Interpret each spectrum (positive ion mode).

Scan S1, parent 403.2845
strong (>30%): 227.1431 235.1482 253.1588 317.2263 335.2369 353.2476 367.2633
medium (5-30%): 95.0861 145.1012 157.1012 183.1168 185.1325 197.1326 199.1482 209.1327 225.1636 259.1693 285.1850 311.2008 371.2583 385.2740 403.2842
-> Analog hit: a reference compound | CC(C=CC(=O)O)C1CCC2C3C(O)C(O)C4CC(O)CCC4(C)C3CCC12C | [M+H-H2O]+ | delta +14.0157 | +CH2. That gives C25H39O4+. The link is tentative. Elutes at 370 s.
Peak assignments: 403.2842 C25H39O4+ (precursor) | 371.2583 C24H35O3+ loss of CH4O | 367.2633 C25H35O2+ loss of 2 H2O | 353.2476 C24H33O2+ loss of CH6O2 | 335.2369 C24H31O+ loss of CH8O3 | 317.2263 C24H29+ loss of CH10O4 | 285.1850 C19H25O2+ loss of C6H14O2 | 259.1693 C17H23O2+ loss of C8H16O2 | 227.1431 C16H19O+ loss of C9H20O3 | 225.1636 C17H21+ loss of C8H18O4 | 209.1327 C16H17+ loss of C9H22O4 | 199.1482 C15H19+ | 197.1326 C15H17+ | 185.1325 C14H17+ | 183.1168 C14H15+ | 157.1012 C12H13+ | 145.1012 C11H13+

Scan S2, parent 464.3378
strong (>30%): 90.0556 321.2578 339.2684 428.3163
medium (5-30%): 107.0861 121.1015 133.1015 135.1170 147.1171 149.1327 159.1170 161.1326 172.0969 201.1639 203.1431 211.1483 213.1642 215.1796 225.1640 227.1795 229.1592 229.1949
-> Neutral formula C27H45NO5 ([M+H]+); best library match Ala-DCA, SMILES CC(NC(=O)CCC(C)C1CCC2C3CCC4CC(O)CCC4(C)C3CC(O)C12C)C(=O)O. Could also be Ala-HDCA (CC(NC(=O)CCC(C)C1CCC2C3CC(O)C4CC(O)CCC4(C)C3CCC12C)C(=O)O). Elutes at 378 s.
Peak assignments: 428.3163 C27H42NO3+ loss of 2 H2O | 339.2684 C24H35O+ loss of C3H11NO4 | 321.2578 C24H33+ loss of C3H13NO5 | 229.1949 C17H25+ | 229.1592 C16H21O+ | 227.1795 C17H23+ | 225.1640 C17H21+ | 215.1796 C16H23+ | 213.1642 C16H21+ | 211.1483 C16H19+ | 203.1431 C14H19O+ | 201.1639 C15H21+ | 172.0969 C8H14NO3+ | 161.1326 C12H17+ | 159.1170 C12H15+ | 149.1327 C11H17+ | 147.1171 C11H15+ | 135.1170 C10H15+ | 133.1015 C10H13+ | 121.1015 C9H13+ | 107.0861 C8H11+ | 90.0556 C3H8NO2+

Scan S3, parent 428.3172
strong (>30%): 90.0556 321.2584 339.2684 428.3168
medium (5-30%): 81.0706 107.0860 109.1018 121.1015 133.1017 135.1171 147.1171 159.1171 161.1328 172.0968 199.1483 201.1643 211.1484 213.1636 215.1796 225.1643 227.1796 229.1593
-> Composition C27H42NO3+; not identified further. (p = 1.00). Elutes at 378 s.
Peak assignments: 428.3168 C27H42NO3+ (precursor) | 339.2684 C24H35O+ loss of C3H7NO2 | 321.2584 C24H33+ loss of C3H9NO3 | 229.1593 C16H21O+ loss of C11H21NO2 | 227.1796 C17H23+ | 225.1643 C17H21+ | 215.1796 C16H23+ | 213.1636 C16H21+ | 211.1484 C16H19+ | 201.1643 C15H21+ | 199.1483 C15H19+ | 172.0968 C8H14NO3+ | 161.1328 C12H17+ | 159.1171 C12H15+ | 147.1171 C11H15+ | 135.1171 C10H15+ | 133.1017 C10H13+ | 121.1015 C9H13+ | 109.1018 C8H13+ | 107.0860 C8H11+ | 90.0556 C3H8NO2+ | 81.0706 C6H9+

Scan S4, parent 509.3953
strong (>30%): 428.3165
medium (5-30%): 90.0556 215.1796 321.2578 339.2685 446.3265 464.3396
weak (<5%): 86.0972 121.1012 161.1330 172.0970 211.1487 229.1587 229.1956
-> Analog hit: Ala-DCA | CC(NC(=O)CCC(C)C1CCC2C3CCC4CC(O)CCC4(C)C3CC(O)C12C)C(=O)O | [M+NH4]+ | delta +28.0313 | +C2H4. That gives C29H49NO5 ([M+NH4]+). Treat the relationship as a lead only. Elutes at 378 s.
Peak assignments: 446.3265 C27H44NO4+ loss of C2H9NO | 428.3165 C27H42NO3+ loss of C2H11NO2 | 229.1956 C17H25+ | 229.1587 C16H21O+ | 215.1796 C16H23+ | 211.1487 C16H19+ | 172.0970 C8H14NO3+ | 161.1330 C12H17+ | 90.0556 C3H8NO2+

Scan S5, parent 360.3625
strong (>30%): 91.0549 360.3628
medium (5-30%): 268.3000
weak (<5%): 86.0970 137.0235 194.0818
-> Composition C25H46N+; not identified further. (p = 1.00). Elutes at 379 s.
Peak assignments: 360.3628 C25H46N+ (precursor) | 268.3000 C18H38N+ loss of C7H8 | 91.0549 C7H7+

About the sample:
Source: Alteromonas
Acquired on: Q Exactive
Extract: PPL SPE, acidified to pH 2
Medium: iron-supplemented medium
Genotype: wild type
Title: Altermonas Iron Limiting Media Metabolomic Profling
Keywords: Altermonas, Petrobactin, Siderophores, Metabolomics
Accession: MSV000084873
